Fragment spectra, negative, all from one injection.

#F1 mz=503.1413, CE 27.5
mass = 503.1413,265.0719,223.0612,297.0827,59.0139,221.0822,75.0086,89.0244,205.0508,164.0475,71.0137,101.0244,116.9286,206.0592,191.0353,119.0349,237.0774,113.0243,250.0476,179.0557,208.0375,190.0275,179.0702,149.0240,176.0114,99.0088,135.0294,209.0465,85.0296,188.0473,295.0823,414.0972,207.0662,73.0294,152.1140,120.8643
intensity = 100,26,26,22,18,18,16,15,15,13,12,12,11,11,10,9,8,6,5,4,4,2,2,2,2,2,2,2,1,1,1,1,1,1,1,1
label = C21H27O14- (precursor),C13H13O6-,C11H11O5-,C10H17O10-,C2H3O2-,C12H13O4-,C2H3O3-,C3H5O3-,C11H9O4-,C9H8O3-•,C3H3O2-,C4H5O3-,-,C11H10O4-•,C10H7O4-,C4H7O4-,C12H13O5-,C5H5O3-,C12H10O6-•,C6H11O6-,C10H8O5-•,-,-,C8H5O3-,-,C4H3O3-,C4H7O5-,C10H9O5-,C4H5O2-,-,C14H15O7-,-,C11H11O4-,C3H5O2-,-,-
Result: Ion C21H27O14-, likely [M-H]- of C21H28O14; structure open. (p = 0.99).
Candidates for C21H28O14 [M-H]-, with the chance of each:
COc1cc(C=CC(=O)OCC2OC(OCC(O)C(O)C(=O)O)C(O)C(O)C2O)cc(OC)c1O (in silico) (18%)
other (82%)

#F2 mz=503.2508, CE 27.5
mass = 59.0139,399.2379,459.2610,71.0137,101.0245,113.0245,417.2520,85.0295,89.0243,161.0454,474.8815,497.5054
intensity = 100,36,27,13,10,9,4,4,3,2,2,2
label = C2H3O2-,C21H35O7-,C23H39O9- (loss of CO2),C3H3O2-,C4H5O3-,C5H5O3-,-,-,-,-,-,-
Result: Ion C24H39O11-, likely [M-H]- of C24H40O11; structure open. (p = 0.93).

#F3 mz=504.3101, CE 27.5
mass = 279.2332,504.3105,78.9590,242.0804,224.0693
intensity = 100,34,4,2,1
label = C18H31O2-,C25H47NO7P- (precursor),O3P-,-,-
Result: Ion C25H47NO7P-, likely [M-H]- of C25H48NO7P; structure open. Class: Glycerophospholipids. (p = 0.99).
Candidates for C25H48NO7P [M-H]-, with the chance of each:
CCCCCC=CCC=CCCCCCCCC(=O)OCC(O)COP(=O)(O)OCCN(C)C (in silico) (13%)
CCCCCC=CCC=CCCCCCCCC(=O)OC(CO)COP(=O)(O)OCCN(C)C (13%)
other (74%)

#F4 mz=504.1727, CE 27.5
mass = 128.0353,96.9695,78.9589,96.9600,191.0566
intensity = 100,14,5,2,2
label = C5H6NO3-,-,-,-,-
Result: Ion formula C21H30NO13-; adduct and structure open. (p = 0.93).

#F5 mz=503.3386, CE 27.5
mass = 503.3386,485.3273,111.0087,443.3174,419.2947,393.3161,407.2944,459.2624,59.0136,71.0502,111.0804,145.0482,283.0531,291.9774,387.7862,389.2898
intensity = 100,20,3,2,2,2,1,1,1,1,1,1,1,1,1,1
label = C30H47O6- (precursor),C30H45O5- (loss of H2O),C5H3O3-,C28H43O4- (loss of C2H4O2),C29H39O2- (loss of CH8O4),C28H41O-,-,-,-,-,-,-,-,-,-,-
Result: Ion formula C30H47O6-; adduct and structure open. Class: Prenol lipids. (p = 1.00).

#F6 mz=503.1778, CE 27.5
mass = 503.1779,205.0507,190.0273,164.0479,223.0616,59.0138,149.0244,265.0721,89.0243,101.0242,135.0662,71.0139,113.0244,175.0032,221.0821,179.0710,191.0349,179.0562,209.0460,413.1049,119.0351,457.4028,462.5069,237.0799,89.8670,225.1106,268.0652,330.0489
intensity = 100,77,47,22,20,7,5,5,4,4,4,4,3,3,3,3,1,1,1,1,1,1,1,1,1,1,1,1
label = C22H31O13- (precursor),C11H9O4-,C10H6O4-•,C9H8O3-•,C11H11O5-,C2H3O2-,C8H5O3-,C13H13O6-,C3H5O3-,C4H5O3-,C5H11O4-,C3H3O2-,C5H5O3-,-,-,-,-,-,-,-,-,-,-,-,-,-,-,-
Result: Ion formula C22H31O13-; adduct and structure open. Class: Fatty Acyls. (p = 1.00).

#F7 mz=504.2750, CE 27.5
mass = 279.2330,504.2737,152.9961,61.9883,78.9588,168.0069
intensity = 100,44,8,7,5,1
label = C18H31O2-,C24H43NO8P- (precursor),C3H6O5P-,-,O3P-,-
Result: Ion C24H43NO8P-, likely [M-H]- of C24H44NO8P; structure open. (p = 0.99).
Candidates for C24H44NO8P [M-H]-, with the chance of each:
CCCCCC=CCC=CCCCCCCCC(=O)OCC(O)COP(=O)(O)OCCNC=O (in silico) (18%)
CCCCC=CCC=CCCCCCCCC(=O)NCCOP(=O)(O)OCC(O)COC(C)=O (6%)
other (76%)

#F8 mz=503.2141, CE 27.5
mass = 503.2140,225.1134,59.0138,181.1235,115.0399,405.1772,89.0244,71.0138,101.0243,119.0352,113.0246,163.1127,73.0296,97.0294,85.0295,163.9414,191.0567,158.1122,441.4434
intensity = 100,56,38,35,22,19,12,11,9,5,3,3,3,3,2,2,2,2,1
label = C23H35O12- (precursor),C12H17O4-,C2H3O2-,C11H17O2-,C5H7O3-,C18H29O10- (loss of C5H6O2),C3H5O3-,C3H3O2-,C4H5O3-,C4H7O4-,C5H5O3-,C11H15O-,C3H5O2-,C5H5O2-,-,-,-,-,-
Result: Ion C23H35O12-, likely [M-H]- of C23H36O12; structure open. (p = 0.98).

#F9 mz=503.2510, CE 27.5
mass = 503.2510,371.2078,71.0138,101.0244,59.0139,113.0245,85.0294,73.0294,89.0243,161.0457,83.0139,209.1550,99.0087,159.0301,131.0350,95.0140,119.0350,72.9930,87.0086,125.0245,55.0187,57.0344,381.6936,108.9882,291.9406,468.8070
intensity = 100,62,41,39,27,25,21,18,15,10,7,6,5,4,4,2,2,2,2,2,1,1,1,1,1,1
label = C24H39O11- (precursor),C19H31O7-,C3H3O2-,C4H5O3-,C2H3O2-,C5H5O3-,C4H5O2-,C3H5O2-,C3H5O3-,C6H9O5-,C4H3O2-,C13H21O2-,C4H3O3-,C6H7O5-,C5H7O4-,C5H3O2-,C4H7O4-,C2HO3-,C3H3O3-,C6H5O3-,C3H3O-,C3H5O-,-,-,-,-
Result: Level 3: related to the [M-H]- ion of a known compound, CC1(C)C2CC=C(COC3OC(COC4OCC(O)(CO)C4O)C(O)C(O)C3O)C1C2, with +C3H6O (+58.0419 Da). So [M-H]- of C24H40O11. The formula is firmer than the structure. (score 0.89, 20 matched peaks).

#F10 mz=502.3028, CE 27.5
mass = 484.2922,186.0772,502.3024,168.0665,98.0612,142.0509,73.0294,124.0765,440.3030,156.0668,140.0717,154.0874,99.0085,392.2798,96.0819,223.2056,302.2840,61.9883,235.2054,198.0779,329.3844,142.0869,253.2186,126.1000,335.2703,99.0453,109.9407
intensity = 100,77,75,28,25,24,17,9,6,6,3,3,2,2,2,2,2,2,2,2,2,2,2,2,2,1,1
label = C25H42NO8- (loss of H2O),C8H12NO4-,C25H44NO9- (precursor),C8H10NO3-,C5H8NO-,C6H8NO3-,C3H5O2-,C7H10NO-,C24H42NO6- (loss of CH2O3),C7H10NO3-,-,-,-,-,-,-,-,-,-,-,-,-,-,-,-,-,-
Result: Best formula C25H45NO9 as [M-H]-; not identified further.

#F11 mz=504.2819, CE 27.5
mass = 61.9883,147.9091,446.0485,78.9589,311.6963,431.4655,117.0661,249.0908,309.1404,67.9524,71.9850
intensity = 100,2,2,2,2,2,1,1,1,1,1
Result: No confident match or formula.

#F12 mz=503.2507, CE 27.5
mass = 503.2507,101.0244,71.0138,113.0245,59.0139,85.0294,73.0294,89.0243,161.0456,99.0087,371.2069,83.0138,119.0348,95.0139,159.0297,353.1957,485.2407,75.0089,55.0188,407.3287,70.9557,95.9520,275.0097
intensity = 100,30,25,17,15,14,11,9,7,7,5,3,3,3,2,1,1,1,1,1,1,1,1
label = C24H39O11- (precursor),C4H5O3-,C3H3O2-,C5H5O3-,C2H3O2-,C4H5O2-,C3H5O2-,C3H5O3-,C6H9O5-,C4H3O3-,C19H31O7-,C4H3O2-,C4H7O4-,C5H3O2-,C6H7O5-,-,C24H37O10- (loss of H2O),-,-,-,-,-,-
Result: Ion C24H39O11-, likely [M-H]- of C24H40O11; structure open. (p = 0.97).

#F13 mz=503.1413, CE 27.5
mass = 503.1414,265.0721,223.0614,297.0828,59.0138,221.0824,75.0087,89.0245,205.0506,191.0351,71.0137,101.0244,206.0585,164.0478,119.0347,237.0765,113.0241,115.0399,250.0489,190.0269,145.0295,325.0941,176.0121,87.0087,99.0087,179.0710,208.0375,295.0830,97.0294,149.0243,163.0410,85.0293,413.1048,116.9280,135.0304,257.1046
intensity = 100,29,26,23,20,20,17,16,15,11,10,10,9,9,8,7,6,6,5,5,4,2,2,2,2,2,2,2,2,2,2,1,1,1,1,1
label = C21H27O14- (precursor),C13H13O6-,C11H11O5-,C10H17O10-,C2H3O2-,C12H13O4-,C2H3O3-,C3H5O3-,C11H9O4-,C10H7O4-,C3H3O2-,C4H5O3-,C11H10O4-•,C9H8O3-•,C4H7O4-,C12H13O5-,C5H5O3-,C5H7O3-,C12H10O6-•,C10H6O4-•,C9H5O2-,C15H17O8-,-,C3H3O3-,C4H3O3-,C10H11O3-,-,C14H15O7-,C5H5O2-,C8H5O3-,C9H7O3-,C4H5O2-,-,-,-,-
Result: Ion C21H27O14-, likely [M-H]- of C21H28O14; structure open. (p = 1.00).
Candidates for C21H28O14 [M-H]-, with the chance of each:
COc1cc(C=CC(=O)OCC2OC(OCC(O)C(O)C(=O)O)C(O)C(O)C2O)cc(OC)c1O (in silico) (18%)
other (82%)

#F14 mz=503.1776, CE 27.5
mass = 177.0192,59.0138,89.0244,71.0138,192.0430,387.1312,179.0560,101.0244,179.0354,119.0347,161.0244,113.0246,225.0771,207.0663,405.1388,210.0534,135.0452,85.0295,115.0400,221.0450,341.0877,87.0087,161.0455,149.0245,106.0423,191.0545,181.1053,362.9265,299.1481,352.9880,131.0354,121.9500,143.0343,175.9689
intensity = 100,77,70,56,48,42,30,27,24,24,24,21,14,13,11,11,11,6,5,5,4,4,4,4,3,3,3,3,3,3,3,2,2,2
label = C9H5O4-,C2H3O2-,C3H5O3-,C3H3O2-,C10H8O4-•,C17H23O10-,C6H11O6-,C4H5O3-,C9H7O4-,C4H7O4-,C9H5O3-,C5H5O3-,C11H13O5-,C11H11O4-,-,C10H10O5-•,C8H7O2-,C4H5O2-,C5H7O3-,C11H9O5-,C15H17O9-,C3H3O3-,C6H9O5-,-,-,-,-,-,-,-,-,-,-,-
Result: Ion formula C22H31O13-; adduct and structure open. (p = 0.98).

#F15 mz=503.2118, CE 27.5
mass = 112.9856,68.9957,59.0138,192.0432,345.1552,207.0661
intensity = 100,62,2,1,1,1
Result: No annotation.

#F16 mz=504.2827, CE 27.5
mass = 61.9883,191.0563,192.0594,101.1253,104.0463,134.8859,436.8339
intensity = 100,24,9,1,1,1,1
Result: Not annotated.

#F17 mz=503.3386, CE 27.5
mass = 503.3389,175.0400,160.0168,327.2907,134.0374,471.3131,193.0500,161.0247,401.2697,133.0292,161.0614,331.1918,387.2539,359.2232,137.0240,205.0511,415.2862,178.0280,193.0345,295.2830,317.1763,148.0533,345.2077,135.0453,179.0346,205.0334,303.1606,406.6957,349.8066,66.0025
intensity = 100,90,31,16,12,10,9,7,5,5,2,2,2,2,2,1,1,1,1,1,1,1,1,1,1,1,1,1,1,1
label = C30H47O6- (precursor),C10H7O3-,-,C20H39O3-,C8H6O2-•,C29H43O5- (loss of CH4O),C10H9O4-,C9H5O3-,C25H37O4-,C8H5O2-,-,-,-,-,-,-,-,-,-,-,-,-,-,-,-,-,-,-,-,-
Result: Ion formula C30H47O6-; adduct and structure open. (p = 0.95).

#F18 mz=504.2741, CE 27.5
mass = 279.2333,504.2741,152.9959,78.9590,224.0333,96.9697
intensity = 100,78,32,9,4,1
label = C18H31O2-,C24H43NO8P- (precursor),C3H6O5P-,O3P-,-,-
Result: Ion C24H43NO8P-, likely [M-H]- of C24H44NO8P; structure open. Class: Glycerophospholipids. (p = 0.99).
Candidates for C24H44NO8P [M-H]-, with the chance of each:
CCCCCC=CCC=CCCCCCCCC(=O)OCC(O)COP(=O)(O)OCCNC=O (in silico) (18%)
CCCCC=CCC=CCCCCCCCC(=O)NCCOP(=O)(O)OCC(O)COC(C)=O (6%)
other (76%)

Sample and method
Source given for the study: Coptis chinensis
MS platform: Q Exactive
Title: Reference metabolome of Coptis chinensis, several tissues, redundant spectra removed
